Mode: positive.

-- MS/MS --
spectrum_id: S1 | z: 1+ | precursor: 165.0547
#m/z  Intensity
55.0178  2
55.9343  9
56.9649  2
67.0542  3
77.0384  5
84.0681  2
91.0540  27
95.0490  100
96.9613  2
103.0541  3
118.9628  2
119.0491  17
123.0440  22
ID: Composition C9H9O3+; not identified further. tR 62 s.
Peak formulas, by exact mass: 77.0384 C6H5+; 91.0540 C7H7+; 95.0490 C6H7O+; 119.0491 C8H7O+; 123.0440 C7H7O2+

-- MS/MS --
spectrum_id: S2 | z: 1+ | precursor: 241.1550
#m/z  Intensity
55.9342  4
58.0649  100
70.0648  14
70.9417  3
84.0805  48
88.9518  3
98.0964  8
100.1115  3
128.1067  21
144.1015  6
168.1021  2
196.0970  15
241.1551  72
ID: Composition C12H21N2O3+; not identified further. tR 62 s.
Peak formulas, by exact mass: 58.0649 C3H8N+; 70.0648 C4H8N+; 84.0805 C5H10N+; 98.0964 C6H12N+; 128.1067 C7H14NO+; 144.1015 C7H14NO2+; 196.0970 C10H14NO3+; 241.1551 C12H21N2O3+ (precursor)
Structure candidates, most likely first: N,N-dimethyl-prolyl-proline, C[N+]1(C)CCCC1C(=O)N1CCCC1C(=O)O as [M]+, p=30%; CN(C)CCC=CC(=O)N1CCCC1C(=O)O as [M+H]+ (in silico), p=3%; none of these, p=67%

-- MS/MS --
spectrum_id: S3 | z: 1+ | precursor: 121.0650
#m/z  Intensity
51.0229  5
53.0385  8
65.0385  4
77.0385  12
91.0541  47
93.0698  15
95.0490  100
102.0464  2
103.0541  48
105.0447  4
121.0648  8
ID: Composition C8H9O+; not identified further. May be an in-source fragment. tR 71 s.
Peak formulas, by exact mass: 51.0229 C4H3+; 53.0385 C4H5+; 77.0385 C6H5+; 91.0541 C7H7+; 93.0698 C7H9+; 95.0490 C6H7O+; 103.0541 C8H7+; 121.0648 C8H9O+ (precursor)

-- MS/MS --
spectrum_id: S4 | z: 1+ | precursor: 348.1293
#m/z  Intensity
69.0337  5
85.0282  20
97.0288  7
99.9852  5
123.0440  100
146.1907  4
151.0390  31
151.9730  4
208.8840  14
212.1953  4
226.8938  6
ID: Ion C14H22NO9+, likely [M+NH4]+ of C14H18O9; structure open. Class: Organooxygen compounds. tR 77 s.
Peak formulas, by exact mass: 69.0337 C4H5O+; 85.0282 C4H5O2+; 97.0288 C5H5O2+; 123.0440 C7H7O2+; 151.0390 C8H7O3+
Structure candidates for C14H18O9 [M+NH4]+, most likely first: O=C(O)Cc1ccc(O)c(OC2OC(CO)C(O)C(O)C2O)c1, p=9%; O=C(O)Cc1ccc(O)cc1OC1OC(CO)C(O)C(O)C1O, p=9%; Phenylacetic acid + 2O, O-Hex, O=C(O)Cc1cc(O)ccc1OC1OC(CO)C(O)C(O)C1O, p=5%; O=C(O)Cc1ccc(OC2OC(CO)C(O)C(O)C2O)c(O)c1 (in silico), p=5%; none of these, p=72%

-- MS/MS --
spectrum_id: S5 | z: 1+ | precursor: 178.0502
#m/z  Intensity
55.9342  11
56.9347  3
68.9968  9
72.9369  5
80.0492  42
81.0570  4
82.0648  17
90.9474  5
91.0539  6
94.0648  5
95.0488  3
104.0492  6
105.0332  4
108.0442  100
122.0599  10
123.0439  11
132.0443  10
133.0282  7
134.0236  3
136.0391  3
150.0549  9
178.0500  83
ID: Ion C9H8NO3+, likely [M+H]+ of C9H7NO3; structure open. tR 81 s.
Peak formulas, by exact mass: 68.9968 C3HO2+; 80.0492 C5H6N+; 91.0539 C7H7+; 94.0648 C6H8N+; 104.0492 C7H6N+; 108.0442 C6H6NO+; 122.0599 C7H8NO+; 123.0439 C7H7O2+; 132.0443 C8H6NO+; 133.0282 C8H5O2+; 150.0549 C8H8NO2+; 178.0500 C9H8NO3+ (precursor)
Structure candidates for C9H7NO3 [M+H]+, most likely first: 5,7-dihydroxy-1H-quinolin-4-one, O=c1cc[nH]c2cc(O)cc(O)c12, p=6%; 6,8-dihydroxy-4H-isoquinolin-1-one, O=C1N=CCc2cc(O)cc(O)c21, p=4%; none of these, p=90%

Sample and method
Organism: Piper
Instrument: Orbitrap ID-X
Preparation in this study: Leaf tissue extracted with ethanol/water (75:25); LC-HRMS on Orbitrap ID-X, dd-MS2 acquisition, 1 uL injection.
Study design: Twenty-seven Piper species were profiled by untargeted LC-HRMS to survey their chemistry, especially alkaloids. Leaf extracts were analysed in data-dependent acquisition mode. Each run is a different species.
Material: leaf
Extract: ethanol/water 75:25
Method: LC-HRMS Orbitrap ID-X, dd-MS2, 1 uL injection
Dataset: Piper Plants LC-HRMS Screening
MassIVE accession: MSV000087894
